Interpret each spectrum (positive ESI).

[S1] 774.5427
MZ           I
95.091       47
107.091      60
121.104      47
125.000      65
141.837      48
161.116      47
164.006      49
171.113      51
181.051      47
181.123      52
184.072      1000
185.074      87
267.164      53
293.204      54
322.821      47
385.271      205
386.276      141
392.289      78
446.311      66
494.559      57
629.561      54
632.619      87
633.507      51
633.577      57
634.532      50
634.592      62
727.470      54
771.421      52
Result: Ion formula probably C45H77NO7P+. Likely class: Glycerophospholipids. (p = 0.83). Elutes at 9.6 min.
Peak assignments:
- 125.000 C2H6O4P+
- 181.123 C11H17O2+
- 184.072 C5H15NO4P+
- 392.289 C20H43NO4P+
- 634.532 C39H73NO3P+
- 634.592 C44H76NO+

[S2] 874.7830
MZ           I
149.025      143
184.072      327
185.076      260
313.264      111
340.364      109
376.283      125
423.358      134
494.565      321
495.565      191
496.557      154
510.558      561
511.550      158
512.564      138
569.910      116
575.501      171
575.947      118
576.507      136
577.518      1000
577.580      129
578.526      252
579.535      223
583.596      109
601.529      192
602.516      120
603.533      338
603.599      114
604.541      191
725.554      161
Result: The ion is best explained as C55H104NO6+. Elutes at 9.8 min.
Peak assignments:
- 184.072 C9H12O4+•
- 376.283 C23H38NO3+
- 494.565 C34H72N+
- 510.558 C34H72NO+
- 575.501 C37H67O4+
- 576.507 C37H68O4+•
- 577.518 C37H69O4+
- 579.535 C37H71O4+
- 602.516 C38H68NO4+
- 603.533 C39H71O4+
- 604.541 C39H72O4+•

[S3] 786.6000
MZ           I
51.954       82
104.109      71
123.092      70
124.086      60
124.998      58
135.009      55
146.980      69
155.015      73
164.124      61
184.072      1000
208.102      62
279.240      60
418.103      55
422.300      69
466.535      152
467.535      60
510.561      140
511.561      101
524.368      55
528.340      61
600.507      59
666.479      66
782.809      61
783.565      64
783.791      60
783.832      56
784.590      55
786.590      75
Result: Ion formula C44H85NO8P+; adduct and structure open. Likely class: Glycerophospholipids. (p = 0.96). Elutes at 11.6 min.
Peak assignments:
- 184.072 C5H15NO4P+
- 422.300 C21H45NO5P+
- 466.535 C32H68N+
- 510.561 C34H72NO+
- 524.368 C26H55NO7P+
- 600.507 C35H71NO4P+

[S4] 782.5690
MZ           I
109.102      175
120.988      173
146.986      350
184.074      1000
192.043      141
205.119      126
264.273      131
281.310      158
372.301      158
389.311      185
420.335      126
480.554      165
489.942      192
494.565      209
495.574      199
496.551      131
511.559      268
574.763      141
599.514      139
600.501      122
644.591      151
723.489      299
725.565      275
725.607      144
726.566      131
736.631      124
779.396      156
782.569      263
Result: Ion formula C42H82NNaO8P+; adduct and structure open. Likely class: Glycerophospholipids. Another ion of the same compound would help confirm this. (p = 0.91). Elutes at 13.0 min.
Peak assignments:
- 109.102 C8H13+
- 205.119 C11H18NaO2+
- 494.565 C34H72N+
- 644.591 C40H79NNaO3+
- 723.489 C39H73NaO8P+
- 782.569 C42H82NNaO8P+ (precursor)

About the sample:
Species named by the depositors: Pseudomonas aeruginosa group
Mass spectrometer: maXis
Run details: material: sputum culture in artificial CF medium; setting: pH 7.5
Title: WinCF pH Experiments
Tags: cystic fibrosis
MassIVE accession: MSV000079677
